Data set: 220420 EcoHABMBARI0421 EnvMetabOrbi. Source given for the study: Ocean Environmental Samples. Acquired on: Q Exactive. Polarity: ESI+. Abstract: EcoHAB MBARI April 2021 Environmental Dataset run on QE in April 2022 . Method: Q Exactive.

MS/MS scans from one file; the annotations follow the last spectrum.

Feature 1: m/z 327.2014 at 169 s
DOMINANT, over 70%: [89.0599 [C4H9O2+ (*CCOCCO)]]
MAJOR, 30 to 70%: [133.0861 [C6H13O3+ (*CCOCCOCCO)]]
MINOR, 10 to 30%: [98.9843]
TRACE, up to 10%: [80.9483, 87.0444 [C4H7O2+], 174.9924, 177.1127 [C8H17O4+ (*CCOCCOCCOCCO)], 239.1490, 327.2026 [C14H31O8+ (precursor)]]
Feature 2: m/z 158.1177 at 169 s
DOMINANT, over 70%: [158.1178 [C8H16NO2+ (precursor)]]
MAJOR, 30 to 70%: [95.0857 [C7H11+ loss of CH5NO2], 140.1071 [C8H14NO+ loss of H2O]]
TRACE, up to 10%: [78.9974, 97.0077, 97.0650 [C6H9O+ loss of C2H7NO], 98.0965 [C6H12N+ loss of C2H4O2], 102.0917 [C5H12NO+ loss of C3H4O], 106.9921, 113.0961, 123.0808 [C8H11O+ loss of H2O + NH3], 125.0028, 126.0917, 141.0911 [C8H13O2+ loss of NH3], 141.1388]
Feature 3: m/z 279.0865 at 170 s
DOMINANT, over 70%: [279.0871 [C14H15O6+ (precursor)]]
MAJOR, 30 to 70%: [111.0442 [C6H7O2+], 149.0236 [C8H5O3+], 219.0657 [C12H11O4+ loss of C2H4O2], 221.0450 [C11H9O5+ loss of C3H6O]]
MINOR, 10 to 30%: [191.0706 [C11H11O3+ loss of C3H4O3], 261.0762 [C14H13O5+ loss of H2O]]
TRACE, up to 10%: [80.9482, 83.0494, 89.0599, 139.0752 [C8H11O2+], 147.0915, 149.0599 [C9H9O2+], 151.0388 [C8H7O3+], 163.0757 [C10H11O2+], 165.0541, 167.0707, 169.0497, 177.0543 [C10H9O3+], 179.0344, 181.0857 [C10H13O3+ loss of C4H2O3], 193.0497 [C10H9O4+ loss of C4H6O2], 195.0659 [C10H11O4+ loss of C4H4O2], 223.0972, 233.0814 [C13H13O4+ loss of CH2O2], 237.0753, 261.0498]
Feature 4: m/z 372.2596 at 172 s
DOMINANT, over 70%: [89.0599 [C4H9O2+], 133.0861 [C6H13O3+], 327.2019 [C14H31O8+ loss of C2H7N]]
MINOR, 10 to 30%: [87.0443 [C4H7O2+], 177.1127 [C8H17O4+]]
TRACE, up to 10%: [80.9482, 91.0575, 99.0439, 103.0390 [C4H7O3+], 103.0739, 107.0703, 130.1102, 131.0703, 145.0653 [C10H9O+], 195.1237, 197.9613, 239.1491 [C10H23O6+], 243.7449, 283.1745, 286.0101, 304.8742, 356.0714, 372.2599 [C16H38NO8+ (precursor)]]
Feature 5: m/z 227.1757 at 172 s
DOMINANT, over 70%: [100.1122 [C6H14N+]]
MAJOR, 30 to 70%: [227.1758 [C12H23N2O2+ (precursor)]]
MINOR, 10 to 30%: [90.9769, 167.0528, 169.0320, 209.1655 [C12H21N2O+ loss of H2O]]
TRACE, up to 10%: [83.0856 [C6H11+], 93.0700, 95.0853, 107.0860, 109.0651, 109.1014, 117.1389, 123.0805, 125.0966, 149.0972, 163.1119, 167.1064, 195.0617]
Feature 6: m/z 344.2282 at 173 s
DOMINANT, over 70%: [89.0598 [C4H9O2+ (*CCOCCO)], 133.0860 [C6H13O3+ (*CCOCCOCCO)]]
MAJOR, 30 to 70%: [327.2017 [C14H31O8+ loss of NH3]]
MINOR, 10 to 30%: [177.1123 [C8H17O4+ (*CCOCCOCCOCCO)]]
TRACE, up to 10%: [87.0443, 221.1385, 239.1492, 283.1754]
Feature 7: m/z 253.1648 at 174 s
DOMINANT, over 70%: [89.0599 [C4H9O2+]]
MAJOR, 30 to 70%: [133.0861 [C6H13O3+]]
MINOR, 10 to 30%: [195.1231 [C8H19O5+ loss of C3H6O], 197.1176]
TRACE, up to 10%: [80.9481, 87.0441 [C4H7O2+], 103.0391, 103.0756 [C5H11O2+], 104.0428, 107.0703 [C4H11O3+], 131.0700, 132.0739, 141.0547, 147.1017 [C7H15O3+], 151.0965 [C6H15O4+], 165.0918, 176.1007, 177.1124 [C8H17O4+ loss of C3H8O2], 179.1073, 208.1266, 235.0953, 235.1343, 236.1204, 253.1639 [C11H25O6+ (precursor)]]
Feature 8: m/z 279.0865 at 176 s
DOMINANT, over 70%: [279.0870 [C14H15O6+ (precursor)]]
MAJOR, 30 to 70%: [111.0443 [C6H7O2+], 149.0236 [C8H5O3+], 219.0656 [C12H11O4+ loss of C2H4O2]]
MINOR, 10 to 30%: [80.9481, 147.0918, 191.0703 [C11H11O3+ loss of C3H4O3], 221.0450 [C11H9O5+ loss of C3H6O], 261.0758 [C14H13O5+ loss of H2O]]
TRACE, up to 10%: [85.0284, 89.0597, 121.0655, 123.0448, 139.0753 [C8H11O2+], 145.0643, 149.0603 [C9H9O2+], 151.0396, 163.0752 [C10H11O2+], 165.0542, 169.0500, 173.0595, 175.0385, 177.0546 [C10H9O3+], 179.0344, 181.0865, 193.0502 [C10H9O4+ loss of C4H6O2], 195.0649 [C10H11O4+ loss of C4H4O2], 205.0870, 209.0808, 215.0718, 233.0807 [C13H13O4+ loss of CH2O2]]
Feature 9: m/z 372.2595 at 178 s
DOMINANT, over 70%: [89.0599 [C4H9O2+], 133.0861 [C6H13O3+], 327.2018 [C14H31O8+ loss of C2H7N]]
MINOR, 10 to 30%: [177.1125 [C8H17O4+], 372.2593 [C16H38NO8+ (precursor)]]
TRACE, up to 10%: [87.0442 [C4H7O2+], 91.0573, 103.0391 [C4H7O3+], 131.0703, 145.0654, 195.1228, 221.1389, 239.1498 [C10H23O6+], 283.1758 [C12H27O7+ loss of C4H11NO], 286.0105]
Feature 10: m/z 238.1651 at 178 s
DOMINANT, over 70%: [89.0599 [C4H9O2+], 133.0861 [C6H13O3+]]
MAJOR, 30 to 70%: [87.0442 [C4H7O2+], 221.1387 [C10H21O5+ loss of NH3]]
MINOR, 10 to 30%: [88.0475]
TRACE, up to 10%: [101.0597, 139.0213, 140.0247, 238.1613]
Feature 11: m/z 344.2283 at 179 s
DOMINANT, over 70%: [89.0599 [C4H9O2+ (*CCOCCO)], 133.0861 [C6H13O3+ (*CCOCCOCCO)]]
MAJOR, 30 to 70%: [327.2018 [C14H31O8+ loss of NH3]]
MINOR, 10 to 30%: [177.1124 [C8H17O4+ (*CCOCCOCCOCCO)]]
TRACE, up to 10%: [87.0443, 221.1386, 239.1492, 283.1754]
Feature 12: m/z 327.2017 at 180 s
DOMINANT, over 70%: [89.0599 [C4H9O2+]]
MAJOR, 30 to 70%: [133.0861 [C6H13O3+]]
MINOR, 10 to 30%: [98.9843]
TRACE, up to 10%: [87.0442, 177.1124 [C8H17O4+], 283.1750, 327.2016 [C14H31O8+ (precursor)]]

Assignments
1 (327.2014): C14H30O8, seen as [M+H]+; assigned to heptaethylene glycol, OCCOCCOCCOCCOCCOCCOCCO. Class: Organooxygen compounds.
Possible structures for C14H30O8 [M+H]+ (probability): 0.97 heptaethylene glycol, OCCOCCOCCOCCOCCOCCOCCO; 0.03 something else
2 (158.1177): C8H16NO2+; most likely C8H15NO2 as [M+H]+. No structure assigned. (p = 0.87)
3 (279.0865): C14H15O6+; most likely C14H14O6 as [M+H]+. No structure assigned.
4 (372.2596): C16H38NO8+; most likely C16H34O8 as [M+NH4]+. No structure assigned. Class: Organooxygen compounds. (p = 0.94).
Possible structures for C16H34O8 [M+NH4]+ (probability): 0.20 CCOCCOCCOCCOCCOCCOCCOCCO; 0.80 something else
5 (227.1757): The ion is C12H23N2O2+.
6 (344.2282): C14H30O8, seen as [M+NH4]+; assigned to heptaethylene glycol, OCCOCCOCCOCCOCCOCCOCCO. Class: Organooxygen compounds.
Possible structures for C14H30O8 [M+NH4]+ (probability): 0.96 heptaethylene glycol, OCCOCCOCCOCCOCCOCCOCCO; 0.04 something else
7 (253.1648): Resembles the [M+H]+ spectrum of Tetraethyleneglycol monobutyl ether (CCCCOCCOCCOCCOCCO, m/z 251.1853); the precursor differs by +O -CH2. Formula C11H24O6, [M+H]+. Treat the relationship as a lead only.
8 (279.0865): C14H15O6+; most likely C14H14O6 as [M+H]+. No structure assigned.
9 (372.2595): C16H38NO8+; most likely C16H34O8 as [M+NH4]+. No structure assigned. (p = 0.95).
Possible structures for C16H34O8 [M+NH4]+ (probability): 0.20 CCOCCOCCOCCOCCOCCOCCOCCO; 0.80 something else
10 (238.1651): The ion is C10H24NO5+.
11 (344.2283): C14H30O8, seen as [M+NH4]+; assigned to heptaethylene glycol, OCCOCCOCCOCCOCCOCCOCCO. Class: Organooxygen compounds. (p = 0.96).
Possible structures for C14H30O8 [M+NH4]+ (probability): 0.96 heptaethylene glycol, OCCOCCOCCOCCOCCOCCOCCO; 0.04 something else
12 (327.2017): The ion is C14H31O8+. Class: Organooxygen compounds. (p = 1.00)
